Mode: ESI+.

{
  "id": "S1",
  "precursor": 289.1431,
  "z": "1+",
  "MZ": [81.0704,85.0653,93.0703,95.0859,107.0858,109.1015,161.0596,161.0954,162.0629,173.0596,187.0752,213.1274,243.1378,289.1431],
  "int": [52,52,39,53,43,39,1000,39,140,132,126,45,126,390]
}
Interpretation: Ion formula C17H21O4+; adduct and structure open. Class: Prenol lipids. tR 230 s.
Peak assignments: 289.1431 = precursor; 243.1378 = C16H19O2+ (CH2O2 lost); 213.1274 = C15H17O+ (C2H4O3 lost); 187.0752 = C12H11O2+; 173.0596 = C11H9O2+; 161.0596 = C10H9O2+; 107.0858 = C8H11+; 95.0859 = C7H11+; 85.0653 = C5H9O+; 81.0704 = C6H9+

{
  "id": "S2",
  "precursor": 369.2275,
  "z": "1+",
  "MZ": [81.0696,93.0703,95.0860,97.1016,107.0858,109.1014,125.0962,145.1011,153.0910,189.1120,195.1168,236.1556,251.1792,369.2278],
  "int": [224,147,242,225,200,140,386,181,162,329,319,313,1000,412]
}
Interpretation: Ion formula C20H33O6+; adduct and structure open. tR 231 s.
Peak assignments: 369.2278 = precursor; 251.1792 = C19H23+; 236.1556 = C18H20+•; 195.1168 = C15H15+; 189.1120 = C9H17O4+; 153.0910 = C9H13O2+; 145.1011 = C11H13+; 109.1014 = C8H13+; 107.0858 = C8H11+; 97.1016 = C7H13+; 95.0860 = C7H11+; 93.0703 = C7H9+; 81.0696 = C6H9+

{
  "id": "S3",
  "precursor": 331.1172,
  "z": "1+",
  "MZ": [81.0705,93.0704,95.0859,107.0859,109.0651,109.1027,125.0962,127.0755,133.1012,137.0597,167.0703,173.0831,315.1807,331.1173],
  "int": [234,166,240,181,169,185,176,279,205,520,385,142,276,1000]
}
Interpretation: Ion formula C18H19O6+; adduct and structure open. tR 234 s.
Peak assignments: 331.1173 = precursor; 167.0703 = C9H11O3+; 137.0597 = C8H9O2+; 133.1012 = C10H13+; 127.0755 = C7H11O2+; 109.0651 = C7H9O+; 107.0859 = C8H11+; 95.0859 = C7H11+; 93.0704 = C7H9+; 81.0705 = C6H9+

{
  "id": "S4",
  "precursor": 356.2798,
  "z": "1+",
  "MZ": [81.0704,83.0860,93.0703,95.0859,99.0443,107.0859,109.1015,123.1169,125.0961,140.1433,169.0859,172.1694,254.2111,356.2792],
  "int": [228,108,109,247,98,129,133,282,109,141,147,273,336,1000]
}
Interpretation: The ion is best explained as C20H38NO4+. tR 236 s.
Peak assignments: 356.2792 = precursor; 254.2111 = C15H28NO2+; 172.1694 = C10H22NO+; 169.0859 = C9H13O3+; 123.1169 = C9H15+; 109.1015 = C8H13+; 107.0859 = C8H11+; 99.0443 = C5H7O2+; 95.0859 = C7H11+; 93.0703 = C7H9+; 83.0860 = C6H11+; 81.0704 = C6H9+

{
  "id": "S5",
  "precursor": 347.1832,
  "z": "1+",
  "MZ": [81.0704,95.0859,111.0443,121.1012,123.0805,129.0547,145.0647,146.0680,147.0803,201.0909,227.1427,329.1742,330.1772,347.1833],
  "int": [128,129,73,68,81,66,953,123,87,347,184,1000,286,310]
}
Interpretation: Ion formula C18H28NaO5+; adduct and structure open. This ion alone may not settle the call. tR 238 s.
Peak assignments: 347.1833 = precursor; 329.1742 = C18H26NaO4+ (H2O lost); 227.1427 = C16H19O+; 147.0803 = C10H11O+; 145.0647 = C10H9O+; 129.0547 = C6H9O3+; 121.1012 = C9H13+; 111.0443 = C6H7O2+; 95.0859 = C7H11+; 81.0704 = C6H9+

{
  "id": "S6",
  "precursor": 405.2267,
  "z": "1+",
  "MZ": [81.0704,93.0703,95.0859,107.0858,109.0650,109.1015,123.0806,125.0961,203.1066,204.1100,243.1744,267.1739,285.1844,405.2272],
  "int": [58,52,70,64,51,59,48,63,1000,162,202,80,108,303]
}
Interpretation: Tentative composition C23H33O6+. tR 238 s.
Peak assignments: 405.2272 = precursor; 285.1844 = C19H25O2+; 267.1739 = C19H23O+; 243.1744 = C17H23O+; 203.1066 = C13H15O2+; 109.1015 = C8H13+; 109.0650 = C7H9O+; 107.0858 = C8H11+; 95.0859 = C7H11+; 93.0703 = C7H9+; 81.0704 = C6H9+

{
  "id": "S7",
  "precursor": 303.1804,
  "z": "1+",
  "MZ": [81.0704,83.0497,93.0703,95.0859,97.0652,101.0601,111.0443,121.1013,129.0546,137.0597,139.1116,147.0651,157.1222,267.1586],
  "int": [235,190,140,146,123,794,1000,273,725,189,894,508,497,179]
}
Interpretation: Ion formula C15H27O6+; adduct and structure open. tR 239 s.
Peak assignments: 267.1586 = C15H23O4+ (2 H2O lost); 157.1222 = C9H17O2+; 147.0651 = C6H11O4+; 139.1116 = C9H15O+; 137.0597 = C8H9O2+; 129.0546 = C6H9O3+; 121.1013 = C9H13+; 111.0443 = C6H7O2+; 101.0601 = C5H9O2+; 97.0652 = C6H9O+; 95.0859 = C7H11+; 93.0703 = C7H9+; 83.0497 = C5H7O+; 81.0704 = C6H9+

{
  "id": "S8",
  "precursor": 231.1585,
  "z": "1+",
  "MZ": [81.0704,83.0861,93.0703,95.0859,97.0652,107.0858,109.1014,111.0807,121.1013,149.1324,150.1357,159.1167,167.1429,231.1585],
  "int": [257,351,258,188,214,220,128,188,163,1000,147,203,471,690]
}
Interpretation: C12H22O4, seen as [M+H]+. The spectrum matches Dodecanedioic acid, O=C(O)CCCCCCCCCCC(=O)O (MSI level 2). Chain, branch and double-bond positions are not determined. Compound class: Lipids and lipid-like molecules / Fatty Acyls. tR 239 s.
Peak assignments: 231.1585 = precursor; 167.1429 = C11H19O+ (CH2O2 + H2O lost); 159.1167 = C12H15+ (H8O4 lost); 149.1324 = C11H17+ (CH6O4 lost); 121.1013 = C9H13+; 111.0807 = C7H11O+; 109.1014 = C8H13+; 107.0858 = C8H11+; 97.0652 = C6H9O+; 95.0859 = C7H11+; 93.0703 = C7H9+; 83.0861 = C6H11+; 81.0704 = C6H9+

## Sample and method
Source given for the study: environmental samples
Acquired on: Q-Exactive
Preparation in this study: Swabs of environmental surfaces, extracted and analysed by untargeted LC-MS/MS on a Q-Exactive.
Material: environmental swab
Setting: human habitat
Data set: MS Human Habitat Group 2
Repository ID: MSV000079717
